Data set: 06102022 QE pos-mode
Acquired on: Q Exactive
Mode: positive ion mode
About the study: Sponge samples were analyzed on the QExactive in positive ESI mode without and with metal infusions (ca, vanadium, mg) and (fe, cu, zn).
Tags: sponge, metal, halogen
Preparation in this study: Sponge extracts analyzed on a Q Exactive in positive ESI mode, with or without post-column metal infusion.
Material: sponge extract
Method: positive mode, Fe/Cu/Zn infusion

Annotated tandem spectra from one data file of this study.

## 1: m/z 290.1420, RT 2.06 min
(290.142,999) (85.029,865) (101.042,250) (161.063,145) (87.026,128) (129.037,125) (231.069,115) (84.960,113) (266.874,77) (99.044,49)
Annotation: Ion formula C13H24NO4S+; adduct and structure open. Class: Fatty Acyls. Confidence 1.00.
Peak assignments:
  85.029 C4H5O2+
  87.026 C4H7S+
  99.044 C5H7O2+ (loss of C8H17NO2S)
  101.042 C5H9S+ (loss of C8H15NO4)
  129.037 C6H9OS+ (loss of C7H15NO3)
  161.063 C7H13O2S+ (loss of C6H11NO2)
  231.069 C10H15O4S+ (loss of C3H9N)
  290.142 C13H24NO4S+ precursor

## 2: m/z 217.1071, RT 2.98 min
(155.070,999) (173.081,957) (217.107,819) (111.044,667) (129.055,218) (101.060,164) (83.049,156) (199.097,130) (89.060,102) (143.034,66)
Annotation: Ion formula C10H17O5+; adduct and structure open. Confidence 0.99.
Peak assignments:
  83.049 C5H7O+ (loss of C5H10O4)
  89.060 C4H9O2+ (loss of C6H8O3)
  101.060 C5H9O2+ (loss of C5H8O3)
  111.044 C6H7O2+ (loss of C4H10O3)
  129.055 C6H9O3+ (loss of C4H8O2)
  143.034 C6H7O4+ (loss of C4H10O)
  155.070 C8H11O3+ (loss of C2H6O2)
  173.081 C8H13O4+ (loss of C2H4O)
  199.097 C10H15O4+ (loss of H2O)
  217.107 C10H17O5+ precursor

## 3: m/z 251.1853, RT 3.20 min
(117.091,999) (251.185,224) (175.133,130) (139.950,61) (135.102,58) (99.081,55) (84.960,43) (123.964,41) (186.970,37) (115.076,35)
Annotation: Ion C12H27O5+, likely [M+H]+ of C12H26O5; structure open. Class: Organooxygen compounds. Confidence 0.98.
Structure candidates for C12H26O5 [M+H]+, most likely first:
  CC(O)COCC(C)OC(C)COCC(C)O: 29%
  Tetrapropylene glycol, CC(O)COC(C)COC(C)COC(C)CO: 18%
  CC(O)COC(C)COCC(C)OCC(C)O: 17%
  1-[2-[2-(2-hydroxypropoxy)propoxy]propoxy]propan-2-ol, CC(O)COCC(C)OCC(C)OCC(C)O: 9%
  3-[3-[3-(3-hydroxypropoxy)propoxy]propoxy]propan-1-ol, OCCCOCCCOCCCOCCCO: 9%
  not listed: 18%
Peak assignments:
  99.081 C6H11O+ (loss of C6H16O4)
  117.091 C6H13O2+ (loss of C6H14O3)
  135.102 C6H15O3+ (loss of C6H12O2)
  175.133 C9H19O3+ (loss of C3H8O2)
  251.185 C12H27O5+ precursor

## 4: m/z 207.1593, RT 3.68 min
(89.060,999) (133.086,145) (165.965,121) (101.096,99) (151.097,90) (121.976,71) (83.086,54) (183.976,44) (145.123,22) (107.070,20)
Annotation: Best structure, with high confidence: Triethylene glycol monobutyl ether, CCCCOCCOCCOCCO (C10H22O4, [M+H]+). Confidence 0.97.
Structure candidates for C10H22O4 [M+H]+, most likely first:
  Triethylene glycol monobutyl ether, CCCCOCCOCCOCCO: 97%
  not listed: 3%
Peak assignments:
  83.086 C6H11+ (loss of C4H12O4)
  89.060 C4H9O2+ (piece *CCOCCO)
  101.096 C6H13O+ (piece *CCOCCCC)
  133.086 C6H13O3+ (piece *CCOCCOCCO)
  151.097 C6H15O4+ (piece *OCCOCCOCCO)

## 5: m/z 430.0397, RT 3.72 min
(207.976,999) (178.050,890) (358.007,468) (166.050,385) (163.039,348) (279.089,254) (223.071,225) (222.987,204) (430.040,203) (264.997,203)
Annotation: Ion C19H17BrN3O4+, likely [M+H]+ of C19H16BrN3O4; structure open. Confidence 0.98.
Peak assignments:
  163.039 C9H7O3+
  166.050 C8H8NO3+
  178.050 C9H8NO3+
  207.976 C9H7BrN+
  222.987 C9H8BrN2+
  223.071 C10H11N2O4+
  264.997 C11H10BrN2O+ (loss of C8H7NO3)
  279.089 C17H13NO3+•
  358.007 C17H13BrNO3+ (loss of C2H4N2O)
  430.040 C19H17BrN3O4+ precursor

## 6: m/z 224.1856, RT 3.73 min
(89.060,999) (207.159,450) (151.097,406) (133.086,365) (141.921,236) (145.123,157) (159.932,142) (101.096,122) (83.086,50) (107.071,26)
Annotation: Best structure, with high confidence: Triethylene glycol monobutyl ether, CCCCOCCOCCOCCO (C10H22O4, [M+NH4]+). Confidence 0.95.
Structure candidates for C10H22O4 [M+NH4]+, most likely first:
  Triethylene glycol monobutyl ether, CCCCOCCOCCOCCO: 95%
  not listed: 5%
Peak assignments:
  83.086 C6H11+ (loss of C4H15NO4)
  89.060 C4H9O2+ (piece *CCOCCO)
  101.096 C6H13O+ (piece *CCOCCCC)
  145.123 C8H17O2+ (piece *CCOCCOCCCC)
  151.097 C6H15O4+ (piece *OCCOCCOCCO)
  207.159 C10H23O4+ (loss of NH3)

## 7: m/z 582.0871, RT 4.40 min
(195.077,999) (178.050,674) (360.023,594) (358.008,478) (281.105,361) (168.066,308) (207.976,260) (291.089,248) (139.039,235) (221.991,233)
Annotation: Ion C27H25BrN3O7+, likely [M+H]+ of C27H24BrN3O7; structure open. Confidence 0.91.
Peak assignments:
  139.039 C7H7O3+
  168.066 C8H10NO3+
  178.050 C9H8NO3+
  195.077 C9H11N2O3+
  207.976 C9H7BrN+
  221.991 C10H9BrN+
  281.105 C17H15NO3+•
  291.089 C18H13NO3+•
  358.008 C17H13BrNO3+
  360.023 C17H15BrNO3+

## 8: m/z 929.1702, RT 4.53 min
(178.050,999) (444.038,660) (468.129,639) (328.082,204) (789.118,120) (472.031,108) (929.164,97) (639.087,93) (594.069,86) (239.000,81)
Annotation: No confident match or formula.

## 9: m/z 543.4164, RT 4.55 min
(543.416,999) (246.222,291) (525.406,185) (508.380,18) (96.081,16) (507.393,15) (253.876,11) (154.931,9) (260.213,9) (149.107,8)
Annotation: Ion formula C33H55N2O4+; adduct and structure open. Confidence 0.99.
Peak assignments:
  96.081 C6H10N+
  246.222 C17H28N+
  508.380 C33H50NO3+ (loss of H2O + NH3)
  525.406 C33H53N2O3+ (loss of H2O)
  543.416 C33H55N2O4+ precursor

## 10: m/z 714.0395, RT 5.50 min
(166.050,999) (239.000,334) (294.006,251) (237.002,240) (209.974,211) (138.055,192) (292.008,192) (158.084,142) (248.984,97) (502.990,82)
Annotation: No annotation.

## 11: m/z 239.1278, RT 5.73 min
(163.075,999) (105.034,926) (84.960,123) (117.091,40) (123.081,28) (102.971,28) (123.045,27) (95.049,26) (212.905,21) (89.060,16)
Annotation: Ion C13H19O4+, likely [M+H]+ of C13H18O4; structure open. Confidence 0.97.
Peak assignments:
  105.034 C7H5O+ (loss of C6H14O3)
  163.075 C10H11O2+ (loss of C3H8O2)

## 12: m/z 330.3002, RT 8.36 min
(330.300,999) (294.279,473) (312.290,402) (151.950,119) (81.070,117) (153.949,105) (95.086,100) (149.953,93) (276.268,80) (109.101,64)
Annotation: Ion C19H40NO3+, likely [M+H]+ of C19H39NO3; structure open. Confidence 0.92.
Peak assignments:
  81.070 C6H9+
  95.086 C7H11+
  109.101 C8H13+
  276.268 C19H34N+ (loss of 3 H2O)
  294.279 C19H36NO+ (loss of 2 H2O)
  312.290 C19H38NO2+ (loss of H2O)
  330.300 C19H40NO3+ precursor

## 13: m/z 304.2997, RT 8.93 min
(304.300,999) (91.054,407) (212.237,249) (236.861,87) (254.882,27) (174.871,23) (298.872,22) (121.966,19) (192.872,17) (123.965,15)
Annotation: Ion formula C21H38N+; adduct and structure open. Class: Benzene and substituted derivatives. Confidence 0.99.
Peak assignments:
  91.054 C7H7+
  212.237 C14H30N+ (loss of C7H8)
  304.300 C21H38N+ precursor

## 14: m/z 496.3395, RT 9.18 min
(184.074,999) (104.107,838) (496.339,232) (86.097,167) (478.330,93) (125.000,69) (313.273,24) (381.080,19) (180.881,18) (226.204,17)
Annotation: Level 3: LPC 16:0 | C24H50NO7P | [M+H]+. The spectrum gives chain length, not branching or attachment site.
Peak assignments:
  86.097 C5H12N+
  104.107 C5H14NO+
  125.000 C2H6O4P+
  184.074 C5H15NO4P+
  478.330 C24H49NO6P+ (loss of H2O)
  496.339 C24H51NO7P+ precursor

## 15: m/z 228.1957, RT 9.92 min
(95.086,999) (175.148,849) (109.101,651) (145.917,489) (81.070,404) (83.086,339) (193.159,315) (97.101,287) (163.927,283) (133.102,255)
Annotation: Ion formula C13H26NO2+; adduct and structure open. Confidence 1.00.
Peak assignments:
  81.070 C6H9+ (loss of C7H17NO2)
  83.086 C6H11+ (loss of C7H15NO2)
  95.086 C7H11+ (loss of C6H15NO2)
  97.101 C7H13+ (loss of C6H13NO2)
  109.101 C8H13+ (loss of C5H13NO2)
  133.102 C10H13+ (loss of C3H13NO2)
  175.148 C13H19+ (loss of 2 H2O + NH3)
  193.159 C13H21O+ (loss of H2O + NH3)

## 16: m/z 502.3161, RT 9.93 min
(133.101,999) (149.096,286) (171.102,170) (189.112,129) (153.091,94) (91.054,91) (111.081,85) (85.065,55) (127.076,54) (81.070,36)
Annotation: [M+NH4]+ of C29H40O6; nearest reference CCCc1ccc(C2OC(C(O)CO)C3OC(c4ccc(CCC)cc4)OC(CCC)C3O2)cc1, or a close isomer.
Peak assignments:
  85.065 C5H9O+
  91.054 C7H7+
  133.101 C10H13+
  149.096 C10H13O+
  153.091 C9H13O2+
  171.102 C9H15O3+
  189.112 C9H17O4+

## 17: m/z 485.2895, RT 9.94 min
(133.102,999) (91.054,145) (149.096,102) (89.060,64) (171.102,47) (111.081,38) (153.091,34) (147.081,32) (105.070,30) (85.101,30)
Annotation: C29H40O6, [M+H]+: CCCc1ccc(C2OC(C(O)CO)C3OC(c4ccc(CCC)cc4)OC(CCC)C3O2)cc1 or an isomer (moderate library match).
Peak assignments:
  91.054 C7H7+
  105.070 C8H9+
  111.081 C7H11O+
  133.102 C10H13+
  147.081 C10H11O+
  149.096 C10H13O+
  153.091 C9H13O2+

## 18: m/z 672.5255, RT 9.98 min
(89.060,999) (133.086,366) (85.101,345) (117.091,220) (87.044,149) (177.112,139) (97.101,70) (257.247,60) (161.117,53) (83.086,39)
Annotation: Ion C34H74NO11+, likely [M+NH4]+ of C34H70O11; structure open. Confidence 0.96.
Peak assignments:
  85.101 C6H13+
  87.044 C4H7O2+
  89.060 C4H9O2+
  97.101 C7H13+
  117.091 C6H13O2+
  133.086 C6H13O3+
  161.117 C8H17O3+
  177.112 C8H17O4+
  257.247 C16H33O2+

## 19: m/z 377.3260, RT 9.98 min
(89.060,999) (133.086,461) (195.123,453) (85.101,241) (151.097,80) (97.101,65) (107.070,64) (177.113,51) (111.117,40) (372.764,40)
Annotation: Ion C21H45O5+, likely [M+H]+ of C21H44O5; structure open. Confidence 0.98.
Structure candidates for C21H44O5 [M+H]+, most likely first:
  2-[2-[2-(2-tridecoxyethoxy)ethoxy]ethoxy]ethanol, CCCCCCCCCCCCCOCCOCCOCCOCCO: 43%
  2-[2-[2-[2-(11-methyldodecoxy)ethoxy]ethoxy]ethoxy]ethanol, CC(C)CCCCCCCCCCOCCOCCOCCOCCO: 5%
  not listed: 52%
Peak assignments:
  85.101 C6H13+
  97.101 C7H13+
  107.070 C4H11O3+
  151.097 C6H15O4+
  195.123 C8H19O5+ (loss of C13H26)

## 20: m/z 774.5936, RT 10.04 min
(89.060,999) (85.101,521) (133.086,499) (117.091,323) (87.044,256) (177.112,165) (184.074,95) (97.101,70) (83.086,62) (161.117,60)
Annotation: Ion C39H84NO13+, likely [M+NH4]+ of C39H80O13; structure open. Confidence 0.96.
Structure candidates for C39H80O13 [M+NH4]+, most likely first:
  CCCCCCCCCCCCCCCOCCOCCOCCOCCOCCOCCOCCOCCOCCOCCOCCOCCO: 49%
  not listed: 51%
Peak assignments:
  83.086 C6H11+
  85.101 C6H13+
  87.044 C4H7O2+
  89.060 C4H9O2+
  97.101 C7H13+
  117.091 C6H13O2+
  133.086 C6H13O3+
  161.117 C8H17O3+
  177.112 C8H17O4+
